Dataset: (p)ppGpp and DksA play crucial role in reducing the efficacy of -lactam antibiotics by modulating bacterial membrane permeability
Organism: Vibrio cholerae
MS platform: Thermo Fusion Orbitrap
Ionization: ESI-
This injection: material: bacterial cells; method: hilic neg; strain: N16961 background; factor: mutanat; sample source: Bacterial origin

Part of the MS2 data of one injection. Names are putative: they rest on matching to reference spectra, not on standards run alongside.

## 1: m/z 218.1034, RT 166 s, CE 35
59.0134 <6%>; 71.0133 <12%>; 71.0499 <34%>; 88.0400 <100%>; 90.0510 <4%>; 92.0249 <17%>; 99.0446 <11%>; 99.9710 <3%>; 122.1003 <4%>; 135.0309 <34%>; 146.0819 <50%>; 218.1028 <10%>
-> The ion is C9H16NO5-.
Annotated peaks: 59.0134 = C2H3O2-; 71.0133 = C3H3O2-; 71.0499 = C4H7O-; 88.0400 = C3H6NO2-; 99.0446 = C5H7O2-; 146.0819 = C6H12NO3- loss of C3H4O2; 218.1028 = C9H16NO5- (precursor)

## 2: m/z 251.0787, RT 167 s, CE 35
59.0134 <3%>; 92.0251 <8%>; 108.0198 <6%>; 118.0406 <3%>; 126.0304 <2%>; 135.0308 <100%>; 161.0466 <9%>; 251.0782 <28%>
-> Neutral formula C10H12N4O4 ([M-H]-); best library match Deoxyinosine, SMILES O=c1[nH]cnc2c1ncn2C1CC(O)C(CO)O1. Stereochemistry is not determined. Class: Purine nucleosides.
Annotated peaks: 92.0251 = C4H2N3-; 108.0198 = C4H2N3O-; 118.0406 = C6H4N3-; 126.0304 = C4H4N3O2-; 135.0308 = C5H3N4O-; 161.0466 = C7H5N4O- loss of C3H6O3; 251.0782 = C10H11N4O4- (precursor)

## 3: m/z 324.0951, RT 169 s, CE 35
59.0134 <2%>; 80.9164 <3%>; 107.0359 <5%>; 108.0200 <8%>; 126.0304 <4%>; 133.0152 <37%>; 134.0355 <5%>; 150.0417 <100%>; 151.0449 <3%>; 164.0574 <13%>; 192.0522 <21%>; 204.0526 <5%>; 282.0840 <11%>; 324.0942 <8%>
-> The ion is C12H14N5O6-. Likely class: Purine nucleosides.
Annotated peaks: 107.0359 = C4H3N4-; 108.0200 = C4H2N3O-; 134.0355 = C6H4N3O-; 150.0417 = C5H4N5O-; 164.0574 = C6H6N5O-; 192.0522 = C7H6N5O2-; 204.0526 = C8H6N5O2-; 282.0840 = C10H12N5O5- loss of C2H2O; 324.0942 = C12H14N5O6- (precursor)

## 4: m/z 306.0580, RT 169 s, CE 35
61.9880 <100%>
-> The ion is best explained as C9H12N3O9-.

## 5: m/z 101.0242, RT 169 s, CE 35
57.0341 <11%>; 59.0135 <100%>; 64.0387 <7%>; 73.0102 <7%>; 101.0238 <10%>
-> The ion is C4H5O3-.
Annotated peaks: 57.0341 = C3H5O- loss of CO2; 59.0135 = C2H3O2- loss of C2H2O; 101.0238 = C4H5O3- (precursor)

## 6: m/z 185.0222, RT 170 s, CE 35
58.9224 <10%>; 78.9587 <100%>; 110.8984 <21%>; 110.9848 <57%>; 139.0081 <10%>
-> The ion is C4H10O6P-.
Annotated peaks: 78.9587 = O3P-; 110.9848 = CH4O4P- loss of C3H6O2

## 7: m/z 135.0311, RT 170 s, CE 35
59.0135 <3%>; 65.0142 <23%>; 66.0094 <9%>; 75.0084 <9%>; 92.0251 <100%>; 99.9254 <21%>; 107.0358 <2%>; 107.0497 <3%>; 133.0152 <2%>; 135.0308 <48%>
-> The ion is C5H3N4O-. Likely class: Imidazopyrimidines.
Annotated peaks: 65.0142 = C3HN2- loss of C2H2N2O; 92.0251 = C4H2N3- loss of HNCO; 135.0308 = C5H3N4O- (precursor)

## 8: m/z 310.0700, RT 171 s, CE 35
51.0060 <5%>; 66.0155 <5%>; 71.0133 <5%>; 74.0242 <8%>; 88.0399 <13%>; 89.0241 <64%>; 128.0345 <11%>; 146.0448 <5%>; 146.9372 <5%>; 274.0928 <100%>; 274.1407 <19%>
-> Likely formula C11H17NO7 ([M+Cl]-, ion C11H17ClNO7-). This ion alone may not settle the call.
Annotated peaks: 71.0133 = C3H3O2-; 74.0242 = C2H4NO2-; 88.0399 = C3H6NO2-; 89.0241 = C3H5O3-; 128.0345 = C5H6NO3-; 146.0448 = C5H8NO4-; 274.0928 = C11H16NO7- loss of HCl
